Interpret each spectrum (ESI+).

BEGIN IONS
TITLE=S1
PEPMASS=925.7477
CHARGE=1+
289.292 7
387.282 14
417.372 6 C28H49O2+
427.351 8
445.367 100 C29H49O3+
445.395 18
463.378 2
599.506 5 C39H67O4+
809.462 6
925.735 22
END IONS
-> Composition C58H101O8+; not identified further. This ion alone may not settle the call. Observed at 5.1 min.

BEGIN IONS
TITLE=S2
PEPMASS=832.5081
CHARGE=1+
355.066 3
361.273 8 C23H37O3+
374.264 3
498.164 2
521.140 5
546.277 2
550.169 2
594.168 8
616.172 22
616.216 3
638.157 27
647.503 100
649.518 3
656.168 5
773.525 3
776.479 4
815.570 3
832.519 86 C46H75NO10P+ precursor
END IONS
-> [M+H]+ of PS 40:8, C46H74NO10P (rule-based lipid annotation). Observed at 5.2 min.

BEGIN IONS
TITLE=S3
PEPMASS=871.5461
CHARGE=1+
184.073 3
295.242 2
313.252 3
387.290 100 C25H39O3+
699.536 8
811.486 4
835.539 6
853.538 15 C50H78O9P+
853.633 2
871.549 90 C50H80O10P+ precursor
END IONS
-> Ion C50H80O10P+, likely [M+H]+ of C50H79O10P; structure open. Observed at 5.3 min.

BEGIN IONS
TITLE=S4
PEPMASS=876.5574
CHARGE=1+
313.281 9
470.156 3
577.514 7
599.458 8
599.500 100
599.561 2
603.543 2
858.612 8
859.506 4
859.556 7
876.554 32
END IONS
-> Fragments are those of a phosphatidylinositol. Mass fits PI 36:4, C45H79O13P, as [M+NH4]+. Sum composition; the individual chains are not resolved. Observed at 5.3 min.

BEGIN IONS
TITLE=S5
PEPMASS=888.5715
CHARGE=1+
386.075 2
387.290 100 C25H39O3+
628.523 2
699.526 2
835.515 3
853.541 14 C50H78O9P+
871.558 18
888.574 30 C50H83NO10P+ precursor
END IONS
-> Ion C50H83NO10P+, likely [M+NH4]+ of C50H79O10P; structure open. Class: Glycerophospholipids. Observed at 5.3 min.

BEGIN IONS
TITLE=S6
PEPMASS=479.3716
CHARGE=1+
125.061 18 C7H9O2+
127.078 4
141.058 5
153.053 11
155.070 10 C8H11O3+
167.071 7 C9H11O3+
183.065 11 C9H11O4+
197.081 4
307.301 6 C21H39O+
363.326 12 C24H43O2+
391.327 8
391.354 19
401.340 10 C27H45O2+
419.354 100 C27H47O3+
433.367 22 C28H49O3+
437.369 20
461.364 38 C29H49O4+
479.374 81 C29H51O5+ precursor
END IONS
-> Composition C29H51O5+; not identified further. Observed at 5.5 min.

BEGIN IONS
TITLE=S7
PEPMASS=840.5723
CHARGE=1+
184.075 6
339.289 64 C21H39O3+
387.289 44 C25H39O3+
651.534 47
653.552 1
655.557 12
753.417 1
782.587 4
787.528 5 C46H76O8P+
805.537 16 C46H78O9P+
822.601 2
823.547 36 C46H80O10P+
840.573 100 C46H83NO10P+ precursor
END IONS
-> Fragments are those of a phosphatidylglycerol (or its isomer BMP). Mass fits PG 40:6, C46H79O10P, as [M+NH4]+. Sum composition; the individual chains are not resolved. Observed at 5.5 min.

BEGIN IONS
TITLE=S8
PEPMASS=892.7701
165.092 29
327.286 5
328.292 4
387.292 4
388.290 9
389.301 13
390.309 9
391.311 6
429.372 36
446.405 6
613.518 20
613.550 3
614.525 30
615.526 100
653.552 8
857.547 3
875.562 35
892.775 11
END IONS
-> No confident match or formula. Observed at 5.5 min.

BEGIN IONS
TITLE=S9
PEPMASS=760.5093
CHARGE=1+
184.074 9
575.503 100 C37H67O4+
760.511 58 C40H75NO10P+ precursor
END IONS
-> phosphatidylserine; PS 34:2; C40H74NO10P; [M+H]+. Observed at 5.6 min.

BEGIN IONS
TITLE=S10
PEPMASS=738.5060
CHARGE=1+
125.001 4 C2H6O4P+
184.074 35 C5H15NO4P+
311.258 7 C19H35O3+
523.480 2
553.510 3
597.488 100 C39H65O4+
706.535 4
738.511 95 C41H73NO8P+ precursor
END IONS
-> Composition C41H73NO8P+; not identified further. Observed at 5.9 min.

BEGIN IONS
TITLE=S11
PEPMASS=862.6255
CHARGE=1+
264.270 10 C18H34N+
277.217 2
282.277 3
391.321 4
502.495 4
520.511 29 C34H66NO2+
538.526 4
645.480 3
676.553 5
677.548 100
769.463 4
804.516 3
804.555 6
827.601 4
844.615 37 C46H86NO12+
845.611 3
862.634 30 C46H88NO13+ precursor
END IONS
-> Ion C46H88NO13+, likely [M+H]+ of C46H87NO13; structure open. Observed at 5.9 min.

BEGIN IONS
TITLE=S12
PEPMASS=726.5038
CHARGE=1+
184.073 5 C5H15NO4P+
299.260 10 C21H33N+•
542.487 3
585.484 89
600.510 3
628.533 5 C40H70NO4+
667.483 5
667.522 4
726.507 100 C40H73NO8P+ precursor
END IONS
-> Composition C40H73NO8P+; not identified further. Observed at 6.1 min.

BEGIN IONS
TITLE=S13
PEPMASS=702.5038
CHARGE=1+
184.075 7 C12H10NO+
264.268 24 C18H34N+
265.272 16
266.274 7
282.276 3
504.506 10
520.520 2
521.518 12
522.519 34
522.540 7
540.521 11
561.490 100 C36H65O4+
682.560 3
683.585 10
684.565 91
END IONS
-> Composition C38H73NO8P+; not identified further. Class: Glycerophospholipids. Observed at 6.1 min.

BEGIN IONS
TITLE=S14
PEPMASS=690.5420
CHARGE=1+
184.073 26 C5H15NO4P+
450.302 1
547.767 2
549.486 58 C35H65O4+
690.541 100 C38H77NO7P+ precursor
END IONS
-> [M+H]+ of PC O-30:1, C38H76NO7P. Observed at 6.3 min.

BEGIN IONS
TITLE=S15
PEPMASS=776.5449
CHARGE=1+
67.058 3
147.077 3
184.073 14
185.079 8
186.082 12
363.284 9
387.293 11
388.289 11
388.306 16 C21H42NO5+
591.538 100 C38H71O4+
607.500 20
635.551 58 C40H76O3P+
END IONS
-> Level 3: PS 35:1 | C41H78NO10P | [M+H]+. Sum composition; the individual chains are not resolved. Observed at 6.4 min.

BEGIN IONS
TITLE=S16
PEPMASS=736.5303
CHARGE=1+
125.000 4
184.074 100 C5H15NO4P+
185.077 29
186.078 14
734.244 3
734.570 3
END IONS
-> [M+H]+ of PC O-34:6, C42H74NO7P (rule-based lipid annotation). Observed at 6.5 min.

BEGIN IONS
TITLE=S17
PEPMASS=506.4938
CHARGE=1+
236.238 8 C16H30N+
236.255 2
238.254 12 C16H32N+
250.253 81 C17H32N+
264.268 12 C18H34N+
268.264 14 C17H34NO+
488.476 9
488.484 5 C33H62NO+
506.495 100 C33H64NO2+ precursor
END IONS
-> Composition C33H64NO2+; not identified further. Class: Sphingolipids. Observed at 6.6 min.

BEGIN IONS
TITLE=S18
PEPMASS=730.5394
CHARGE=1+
184.074 6 C5H15NO4P+
203.180 4
266.284 8 C18H36N+
279.268 5 C19H35O+
284.292 2
361.273 15 C23H37O3+
364.261 10 C18H39NO4P+
589.519 100 C38H69O4+
730.538 61 C40H77NO8P+ precursor
END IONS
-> Composition C40H77NO8P+; not identified further. Observed at 6.6 min.

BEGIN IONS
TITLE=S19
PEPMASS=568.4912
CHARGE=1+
121.102 3
139.125 5
140.132 2
197.187 4
263.239 9 C18H31O+
271.228 62 C16H31O3+
271.250 3
283.230 3
289.235 4
337.276 76 C21H37O3+
533.454 100
551.476 10
568.486 33
END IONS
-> diacylglycerol; DG 13:0_18:2; C34H62O5; [M+NH4]+. Observed at 6.7 min.

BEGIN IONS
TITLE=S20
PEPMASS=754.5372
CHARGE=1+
327.291 12 C20H39O3+
361.271 3
611.585 2
613.519 100 C40H69O4+
754.539 78 C42H77NO8P+ precursor
END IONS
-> Level 3: PE 37:4 | C42H76NO8P | [M+H]+. Observed at 6.7 min.

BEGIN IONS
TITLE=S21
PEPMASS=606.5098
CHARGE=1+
121.103 3
135.116 3
149.133 3
217.194 3
235.208 4
243.212 3
263.234 3
309.242 54 C19H33O3+
311.256 5
335.256 6
337.273 100 C21H37O3+
339.289 3
463.347 3
497.431 4
553.463 3
571.471 81 C37H63O4+
589.480 69 C37H65O5+
606.509 82 C37H68NO5+ precursor
END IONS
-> Level 3: DG 16:2_18:2 | C37H64O5 | [M+NH4]+. Observed at 6.8 min.

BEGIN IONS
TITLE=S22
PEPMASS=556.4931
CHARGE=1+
183.174 3
257.210 46 C15H29O3+
283.227 2
285.240 5
311.258 4 C19H35O3+
313.273 3
339.289 64 C21H39O3+
521.455 100 C33H61O4+
539.467 8 C33H63O5+
556.493 18 C33H66NO5+ precursor
END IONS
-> DG 12:0_18:1, C33H62O5, [M+NH4]+; diacylglycerol by its class-specific fragments. Observed at 6.8 min.

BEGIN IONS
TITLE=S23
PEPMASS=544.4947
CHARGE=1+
95.088 2
165.090 5 C10H13O2+
184.073 5
257.209 7
271.227 10 C16H31O3+
271.246 2
285.244 31 C17H33O3+
299.257 35 C18H35O3+
299.288 3
313.274 11 C19H37O3+
327.286 7
509.320 5
509.455 100 C32H61O4+
509.487 7
527.465 4 C32H63O5+
544.495 19 C32H66NO5+ precursor
END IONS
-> Fragments are those of a diacylglycerol. Mass fits DG 14:0_15:0, C32H62O5, as [M+NH4]+. Observed at 7.0 min.

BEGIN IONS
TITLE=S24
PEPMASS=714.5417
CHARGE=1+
81.073 3
137.132 2
280.307 2
293.286 2
337.275 84 C21H37O3+
339.298 3
378.274 37
441.316 3
460.282 2
551.501 2
551.514 3
573.524 19 C38H69O3+
696.522 4
714.547 100 C40H77NO7P+ precursor
END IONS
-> Composition C40H77NO7P+; not identified further. Observed at 7.0 min.

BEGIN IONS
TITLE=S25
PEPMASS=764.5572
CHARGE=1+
184.075 3 C5H15NO4P+
185.078 1
280.297 1
293.294 1
361.273 10 C23H37O3+
378.278 7
387.289 20 C25H39O3+
389.305 2 C25H41O3+
404.292 8 C21H43NO4P+
510.290 2
575.497 2
579.533 11 C37H71O4+
603.522 1
623.539 10
746.546 1 C44H77NO6P+
746.574 1
762.193 1
764.556 100 C44H79NO7P+ precursor
END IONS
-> Composition C44H79NO7P+; not identified further. Observed at 7.0 min.

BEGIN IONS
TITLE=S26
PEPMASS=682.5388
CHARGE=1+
161.132 4 C12H17+
177.170 3
203.183 5
211.159 4
245.226 4 C18H29+
263.238 3 C18H31O+
269.227 6 C20H29+
311.238 3 C22H31O+
335.264 6
337.275 40 C21H37O3+
361.275 35 C23H37O3+
379.281 4
385.276 8 C25H37O3+
385.300 5 C25H39NO2+•
409.299 3
647.507 24 C43H67O4+
665.517 41 C43H69O5+
682.540 100 C43H72NO5+ precursor
END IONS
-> DG 40:8, C43H68O5, [M+NH4]+; diacylglycerol by its class-specific fragments. Observed at 7.1 min.

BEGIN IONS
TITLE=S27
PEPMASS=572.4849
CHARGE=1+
57.075 3
71.088 2
95.088 2
123.115 2
155.144 3
183.174 2
211.205 3
299.222 29 C17H31O4+
327.253 61 C19H35O4+
327.298 2
355.284 45 C21H39O4+
383.317 44 C23H43O4+
411.351 22
467.405 16
495.440 42 C31H59O4+
537.480 12
555.443 3
572.485 100 C33H66NO6+ precursor
END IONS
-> [M+NH4]+ of TG 30:0, C33H62O6 (rule-based lipid annotation). Observed at 7.2 min.

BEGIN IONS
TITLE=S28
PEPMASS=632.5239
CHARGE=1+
131.088 13
145.107 9
261.227 10
285.243 100 C17H33O3+
313.253 14 C22H33O+
313.273 13 C19H37O3+
337.275 11 C21H37O3+
387.290 20 C25H39O3+
441.380 11
491.412 11 C31H55O4+
525.463 11
543.478 13 C36H63O3+
597.485 63
599.505 31
615.493 19
615.530 9
617.514 37
632.522 46 C39H70NO5+ precursor
END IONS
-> Head-group and chain ions give diacylglycerol: DG 14:0_22:5, C39H66O5, [M+NH4]+. Chain lengths come from the fragments; sn-positions and double-bond positions are open. Observed at 7.3 min.

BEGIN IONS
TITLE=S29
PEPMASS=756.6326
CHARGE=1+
184.072 9
264.269 22 C18H34N+
265.251 7
308.294 10 C20H38NO+
363.289 28 C23H39O3+
364.292 45
365.296 30
392.293 15 C24H40O4+•
393.299 26 C24H41O4+
394.299 16
558.565 13 C38H72NO+
573.483 8
576.569 38
605.549 88 C39H73O4+
613.550 7
614.553 12
615.569 100 C41H75O3+
738.626 76 C44H84NO7+
END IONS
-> [M+H]+ of HexCer 38:1;O2, C44H85NO8. Observed at 7.4 min.

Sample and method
Study organism: Homo sapiens/Rattus norvegicus
Method: QTOF positive mode
Study: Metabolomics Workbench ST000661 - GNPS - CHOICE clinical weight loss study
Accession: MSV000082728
